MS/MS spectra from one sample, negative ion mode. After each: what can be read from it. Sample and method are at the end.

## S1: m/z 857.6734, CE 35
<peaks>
100.9521 | 4%
113.8858 | 5%
132.1430 | 4%
139.0061 | 8%
147.0300 | 5% <C5H7O5->
163.9951 | 6%
168.0419 | 10% <C4H11NO4P->
198.9980 | 6%
217.0152 | 7%
270.9901 | 7%
329.0474 | 7%
340.3696 | 7%
391.9642 | 7%
395.9817 | 7%
493.7464 | 7%
495.8570 | 7%
503.9704 | 6%
797.6504 | 100% <C46H90N2O6P- (C2H4O2 lost)>
</peaks>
Lipid: SM 42:2;O2 (C47H93N2O6P, [M+HCOO]-). tR 8.9 min.

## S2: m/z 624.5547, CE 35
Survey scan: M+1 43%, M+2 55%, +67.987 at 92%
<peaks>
95.8919 | 10%
105.9265 | 11%
264.7287 | 11%
280.3145 | 10%
435.3084 | 12%
578.5500 | 100% <C37H72NO3- (CH2O2 lost)>
</peaks>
Composition C38H74NO5-; not identified further. Likely class: Sphingolipids. tR 8.9 min.

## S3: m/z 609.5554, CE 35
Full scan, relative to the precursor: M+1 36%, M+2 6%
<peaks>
123.1430 | 12%
148.9547 | 12%
297.2901 | 16% <C18H37N2O->
515.4922 | 19% <C34H63N2O- (C3H10O3 lost)>
563.5494 | 100% <C36H71N2O2- (CH2O2 lost)>
</peaks>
Composition C37H73N2O4-; not identified further. tR 8.9 min.

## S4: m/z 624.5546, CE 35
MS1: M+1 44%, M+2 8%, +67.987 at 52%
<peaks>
124.0935 | 5%
172.8255 | 5%
174.0076 | 5%
221.9629 | 6%
322.3111 | 9%
578.5497 | 100% <C37H72NO3- (CH2O2 lost)>
</peaks>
Composition C38H74NO5-; not identified further. tR 8.9 min.

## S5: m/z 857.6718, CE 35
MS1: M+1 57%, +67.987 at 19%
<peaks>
168.0423 | 16% <C4H11NO4P->
797.6511 | 100% <C46H90N2O6P- (C2H4O2 lost)>
</peaks>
[M+HCOO]- of SM 42:2;O2, C47H93N2O6P. tR 8.9 min.

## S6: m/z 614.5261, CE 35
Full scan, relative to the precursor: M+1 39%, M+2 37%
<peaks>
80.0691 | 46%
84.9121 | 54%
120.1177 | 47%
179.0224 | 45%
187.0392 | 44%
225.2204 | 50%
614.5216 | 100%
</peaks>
No confident match or formula. tR 8.9 min.

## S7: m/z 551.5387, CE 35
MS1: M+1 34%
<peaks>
74.0663 | 2%
119.1062 | 2%
227.2011 | 3% <C14H27O2->
237.2220 | 2%
255.2318 | 29% <C16H31O2->
265.2527 | 3%
269.2474 | 7% <C17H33O2->
276.8102 | 2%
283.2630 | 71% <C18H35O2->
287.7024 | 2%
364.1935 | 2%
413.9918 | 2%
423.4741 | 2%
522.3405 | 2%
551.5389 | 100% <precursor>
</peaks>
Ion C36H71O3-, likely [M-H]- of C36H72O3; structure open. tR 9.0 min.

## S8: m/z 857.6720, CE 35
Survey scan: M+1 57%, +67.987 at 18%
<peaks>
168.0423 | 14% <C4H11NO4P->
797.6514 | 100% <C46H90N2O6P- (C2H4O2 lost)>
</peaks>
[M+HCOO]- of SM 42:2;O2, C47H93N2O6P. tR 9.0 min.

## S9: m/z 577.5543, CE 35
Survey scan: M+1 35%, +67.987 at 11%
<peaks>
90.9914 | 2%
104.8477 | 2%
139.8950 | 2%
186.1854 | 1%
199.1693 | 22% <C12H23O2->
227.2004 | 18% <C14H27O2->
255.2316 | 8% <C16H31O2->
267.2317 | 2% <C17H31O2->
269.2474 | 8% <C17H33O2->
281.2476 | 9% <C18H33O2->
283.2629 | 38% <C18H35O2->
295.2629 | 4% <C19H35O2->
297.2768 | 2%
304.9126 | 4%
412.3763 | 2%
577.5544 | 100% <precursor>
</peaks>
Formula only (level 4): C38H74O3, [M-H]-. tR 9.1 min.

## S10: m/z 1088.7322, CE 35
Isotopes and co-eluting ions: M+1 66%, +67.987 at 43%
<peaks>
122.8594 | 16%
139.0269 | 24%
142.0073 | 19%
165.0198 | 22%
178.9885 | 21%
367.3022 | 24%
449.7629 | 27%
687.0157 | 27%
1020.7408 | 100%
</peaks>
Not annotated. tR 9.1 min.

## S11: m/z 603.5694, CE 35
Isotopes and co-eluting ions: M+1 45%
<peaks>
77.0130 | 4%
175.9727 | 4%
199.1693 | 19% <C12H23O2->
225.1851 | 7% <C14H25O2->
227.2006 | 16% <C14H27O2->
253.2163 | 21% <C16H29O2->
281.2475 | 11% <C18H33O2->
295.2630 | 6% <C19H35O2->
407.8891 | 4%
420.3507 | 4%
603.5706 | 100% <precursor>
</peaks>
Ion C40H75O3-; neutral C40H76O3, RDBE 3; structure open. tR 9.1 min.

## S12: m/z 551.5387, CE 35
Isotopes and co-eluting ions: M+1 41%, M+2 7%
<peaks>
199.1692 | 17% <C12H23O2->
219.1539 | 2%
222.0904 | 2%
227.2001 | 6% <C14H27O2->
251.1088 | 2%
255.2315 | 24% <C16H31O2->
269.2477 | 5% <C17H33O2->
283.2626 | 57% <C18H35O2->
327.3907 | 2%
404.9277 | 3%
449.7867 | 3%
452.4703 | 4%
456.8316 | 3%
549.0463 | 3%
551.5388 | 100% <precursor>
</peaks>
Ion C36H71O3-, likely [M-H]- of C36H72O3; structure open. tR 9.1 min.

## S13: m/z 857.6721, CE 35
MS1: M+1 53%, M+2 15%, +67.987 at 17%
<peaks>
168.0419 | 14% <C4H11NO4P->
797.6505 | 100% <C46H90N2O6P- (C2H4O2 lost)>
</peaks>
[M+HCOO]- of SM 42:2;O2, C47H93N2O6P. tR 9.1 min.

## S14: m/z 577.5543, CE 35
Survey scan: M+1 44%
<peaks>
133.0410 | 3%
174.9552 | 6%
199.1691 | 16% <C12H23O2->
206.9838 | 3%
227.2003 | 11% <C14H27O2->
246.9914 | 3%
255.2314 | 4% <C16H31O2->
281.2472 | 26% <C18H33O2->
283.2628 | 29% <C18H35O2->
304.9126 | 8%
423.9842 | 3%
577.5545 | 100% <precursor>
</peaks>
C38H73O3- fits the precursor and fragments; [M-H]- of C38H74O3. Structure not assigned. tR 9.2 min.

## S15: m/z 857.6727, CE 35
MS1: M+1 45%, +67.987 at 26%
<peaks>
111.9966 | 2%
115.9893 | 2%
126.9499 | 2%
139.0061 | 5%
160.1043 | 2%
168.0418 | 13% <C4H11NO4P->
267.3197 | 3%
314.9210 | 3%
377.6948 | 4%
797.6505 | 100% <C46H90N2O6P- (C2H4O2 lost)>
811.6736 | 10%
</peaks>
Fragments are those of a sphingomyelin. Mass fits SM 42:2;O2, C47H93N2O6P, as [M+HCOO]-. tR 9.2 min.

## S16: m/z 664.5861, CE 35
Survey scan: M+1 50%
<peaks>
180.9130 | 2%
237.2216 | 2%
249.2216 | 3%
319.2989 | 2%
333.3135 | 3%
347.3289 | 2%
359.1324 | 3%
362.3411 | 6% <C24H44NO->
376.3567 | 15% <C25H46NO->
390.3727 | 7% <C26H48NO->
454.7110 | 3%
474.7111 | 2%
570.5618 | 3%
586.5537 | 8% <C39H72NO2- (C2H6O3 lost)>
588.5704 | 7% <C39H74NO2- (C2H4O3 lost)>
618.5813 | 100% <C40H76NO3- (CH2O2 lost)>
618.6399 | 5%
</peaks>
Composition C41H78NO5-; not identified further. tR 9.2 min.

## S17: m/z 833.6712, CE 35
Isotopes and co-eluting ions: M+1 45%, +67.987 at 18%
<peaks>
112.9851 | 7%
122.9349 | 2%
125.0993 | 2%
128.0002 | 2%
139.9452 | 3%
161.8378 | 3%
168.0418 | 10% <C4H11NO4P->
340.9135 | 3%
446.3723 | 3%
504.7373 | 3%
576.7385 | 3%
627.5160 | 6%
655.3434 | 5%
655.5499 | 22%
773.6505 | 100% <C44H90N2O6P- (C2H4O2 lost)>
787.4476 | 10%
787.6456 | 16%
</peaks>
SM 40:0;O2, C45H93N2O6P, [M+HCOO]-; sphingomyelin by its class-specific fragments. tR 9.2 min.

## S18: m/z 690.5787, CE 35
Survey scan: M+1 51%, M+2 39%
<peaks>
255.2315 | 3%
267.2314 | 3%
309.3145 | 9% <C21H41O->
355.3197 | 9% <C22H43O3->
398.3619 | 6% <C24H48NO3->
410.3614 | 5%
644.5961 | 4%
654.6016 | 100% <C40H80NO5- (HCl lost)>
690.5779 | 58% <precursor>
</peaks>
Ion C40H81ClNO5-, likely [M+Cl]- of C40H81NO5; structure open. tR 9.2 min.

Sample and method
Source: Homo sapiens
Mass spectrometer: Obitrap ID-X Tribrid
Clinical group: deceased body donor
Method: HILIC, negative ESI, metabolomics
Material: tibial bone
Decomposition stage: Skeletonised
Time: 872 days post-mortem
Study: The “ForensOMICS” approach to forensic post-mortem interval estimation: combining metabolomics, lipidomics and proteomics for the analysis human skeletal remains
